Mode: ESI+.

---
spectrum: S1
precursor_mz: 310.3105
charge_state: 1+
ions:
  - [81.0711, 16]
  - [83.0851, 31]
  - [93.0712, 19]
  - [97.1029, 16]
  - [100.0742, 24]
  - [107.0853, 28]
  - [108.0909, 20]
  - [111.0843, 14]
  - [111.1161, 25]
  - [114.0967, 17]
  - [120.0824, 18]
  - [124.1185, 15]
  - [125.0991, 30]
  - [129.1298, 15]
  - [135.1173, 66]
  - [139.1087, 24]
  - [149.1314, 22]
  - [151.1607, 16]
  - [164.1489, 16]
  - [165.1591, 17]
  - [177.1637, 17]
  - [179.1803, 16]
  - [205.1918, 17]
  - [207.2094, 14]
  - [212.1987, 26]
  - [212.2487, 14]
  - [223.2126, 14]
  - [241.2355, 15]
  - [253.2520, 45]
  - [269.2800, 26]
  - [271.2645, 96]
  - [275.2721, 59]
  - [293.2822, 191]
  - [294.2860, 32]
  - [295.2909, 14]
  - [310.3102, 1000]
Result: The ion is C20H40NO+. RT = 470 s.
Fragment ions: 310.3102 precursor | 293.2822 C20H37O+ loss of NH3 | 275.2721 C20H35+ loss of H2O + NH3 | 253.2520 C17H33O+ loss of C3H7N | 207.2094 C15H27+ loss of C5H13NO | 179.1803 C13H23+ loss of C7H17NO | 149.1314 C11H17+ loss of C9H23NO | 135.1173 C10H15+ loss of C10H25NO | 111.1161 C8H15+ loss of C12H25NO | 107.0853 C8H11+ | 83.0851 C6H11+

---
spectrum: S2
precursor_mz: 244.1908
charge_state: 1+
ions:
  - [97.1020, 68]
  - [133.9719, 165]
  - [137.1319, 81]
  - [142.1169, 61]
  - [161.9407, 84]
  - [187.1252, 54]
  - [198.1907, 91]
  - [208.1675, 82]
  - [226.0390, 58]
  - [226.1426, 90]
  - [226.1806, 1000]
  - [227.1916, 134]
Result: The ion is C13H26NO3+. RT = 248 s.
Fragment ions: 226.1806 C13H24NO2+ loss of H2O | 137.1319 C10H17+ loss of C3H9NO3 | 97.1020 C7H13+ loss of C6H13NO3

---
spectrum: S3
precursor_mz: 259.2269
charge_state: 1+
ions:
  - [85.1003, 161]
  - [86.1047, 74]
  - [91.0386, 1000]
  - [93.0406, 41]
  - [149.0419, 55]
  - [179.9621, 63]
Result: Ion C15H31O3+, likely [M+H]+ of C15H30O3; structure open. RT = 403 s.
Fragment ions: 91.0386 C3H7O3+ loss of C12H24 | 85.1003 C6H13+ loss of C9H18O3
Structure candidates for C15H30O3 [M+H]+, most likely first: dodecyl 2-hydroxypropanoate, CCCCCCCCCCCCOC(=O)C(C)O: 0.20 | something else: 0.80

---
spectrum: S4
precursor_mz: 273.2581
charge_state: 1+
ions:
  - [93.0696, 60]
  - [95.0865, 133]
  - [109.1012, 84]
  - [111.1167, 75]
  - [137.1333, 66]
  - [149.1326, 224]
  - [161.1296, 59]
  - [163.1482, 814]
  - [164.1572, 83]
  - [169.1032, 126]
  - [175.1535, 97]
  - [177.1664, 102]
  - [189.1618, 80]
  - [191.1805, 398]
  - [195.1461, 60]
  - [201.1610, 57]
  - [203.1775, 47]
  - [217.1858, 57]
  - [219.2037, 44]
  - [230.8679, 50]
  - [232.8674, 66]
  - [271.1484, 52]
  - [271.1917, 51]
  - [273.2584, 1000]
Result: The ion is C20H33+. RT = 444 s.
Fragment ions: 273.2584 precursor | 191.1805 C14H23+ loss of C6H10 | 163.1482 C12H19+ loss of C8H14 | 149.1326 C11H17+ loss of C9H16 | 137.1333 C10H17+ loss of C10H16 | 111.1167 C8H15+ loss of C12H18 | 109.1012 C8H13+ loss of C12H20 | 95.0865 C7H11+ loss of C13H22 | 93.0696 C7H9+ loss of C13H24

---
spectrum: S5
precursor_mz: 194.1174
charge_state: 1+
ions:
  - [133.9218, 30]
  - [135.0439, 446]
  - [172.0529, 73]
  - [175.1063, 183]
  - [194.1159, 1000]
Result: The ion is C11H16NO2+. RT = 272 s.
Fragment ions: 194.1159 precursor | 135.0439 C8H7O2+ loss of C3H9N

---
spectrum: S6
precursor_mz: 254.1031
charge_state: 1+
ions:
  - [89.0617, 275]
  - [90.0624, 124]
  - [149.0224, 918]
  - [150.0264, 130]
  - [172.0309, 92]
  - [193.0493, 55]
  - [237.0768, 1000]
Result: The ion is C12H16NO5+. RT = 211 s.
Fragment ions: 237.0768 C12H13O5+ loss of NH3 | 193.0493 C10H9O4+ loss of C2H7NO | 149.0224 C8H5O3+ loss of C4H11NO2

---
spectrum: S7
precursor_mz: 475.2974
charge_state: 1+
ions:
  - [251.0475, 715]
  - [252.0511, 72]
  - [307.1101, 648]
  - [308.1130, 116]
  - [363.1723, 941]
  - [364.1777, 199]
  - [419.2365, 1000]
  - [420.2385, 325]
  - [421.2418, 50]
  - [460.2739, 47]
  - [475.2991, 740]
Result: Ion C28H44O4P+, likely [M+H]+ of C28H43O4P; structure open. Likely class: Organic phosphoric acids and derivatives. RT = 527 s.
Fragment ions: 475.2991 precursor | 419.2365 C24H36O4P+ loss of C4H8 | 363.1723 C20H28O4P+ loss of C8H16 | 307.1101 C16H20O4P+ loss of C12H24
Structure candidates for C28H43O4P [M+H]+, most likely first: bis(2,4-ditert-butylphenyl) hydrogen phosphate, CC(C)(C)c1ccc(OP(=O)(O)Oc2ccc(C(C)(C)C)cc2C(C)(C)C)c(C(C)(C)C)c1: 0.34 | something else: 0.66

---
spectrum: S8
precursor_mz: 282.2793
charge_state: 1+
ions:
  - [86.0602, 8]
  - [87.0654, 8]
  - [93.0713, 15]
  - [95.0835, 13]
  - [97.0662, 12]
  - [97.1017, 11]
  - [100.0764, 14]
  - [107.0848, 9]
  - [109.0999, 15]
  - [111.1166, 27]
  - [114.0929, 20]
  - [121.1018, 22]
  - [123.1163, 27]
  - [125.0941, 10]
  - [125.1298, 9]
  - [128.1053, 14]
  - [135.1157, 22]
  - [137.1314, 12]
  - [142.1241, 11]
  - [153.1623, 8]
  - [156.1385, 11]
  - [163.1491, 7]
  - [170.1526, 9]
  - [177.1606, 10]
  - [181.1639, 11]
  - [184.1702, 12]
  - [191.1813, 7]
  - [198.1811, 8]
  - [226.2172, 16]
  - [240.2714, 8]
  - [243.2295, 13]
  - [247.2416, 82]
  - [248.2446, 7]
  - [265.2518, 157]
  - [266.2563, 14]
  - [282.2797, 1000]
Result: The ion is C18H36NO+. Likely class: Fatty Acyls. RT = 434 s.
Fragment ions: 282.2797 precursor | 265.2518 C18H33O+ loss of NH3 | 247.2416 C18H31+ loss of H2O + NH3 | 226.2172 C14H28NO+ loss of C4H8 | 184.1702 C11H22NO+ loss of C7H14 | 156.1385 C9H18NO+ loss of C9H18 | 137.1314 C10H17+ loss of C8H19NO | 135.1157 C10H15+ loss of C8H21NO | 123.1163 C9H15+ loss of C9H21NO | 121.1018 C9H13+ loss of C9H23NO | 111.1166 C8H15+ loss of C10H21NO | 107.0848 C8H11+ loss of C10H25NO | 100.0764 C5H10NO+ loss of C13H26 | 97.1017 C7H13+ loss of C11H23NO | 86.0602 C4H8NO+ loss of C14H28

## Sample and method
Organism or sample type: Homo sapiens
Instrument: maXis
Preparation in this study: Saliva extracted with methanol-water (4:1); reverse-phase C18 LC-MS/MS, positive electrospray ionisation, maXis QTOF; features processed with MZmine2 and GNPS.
Sample metadata: method: C18 reverse phase, ESI positive, maXis; clinical group: healthy, caries free; material: saliva; dentition stage: Primary; extract: methanol-water (4:1)
Dataset: Children Saliva
Keywords: Saliva Childhood Caries Health
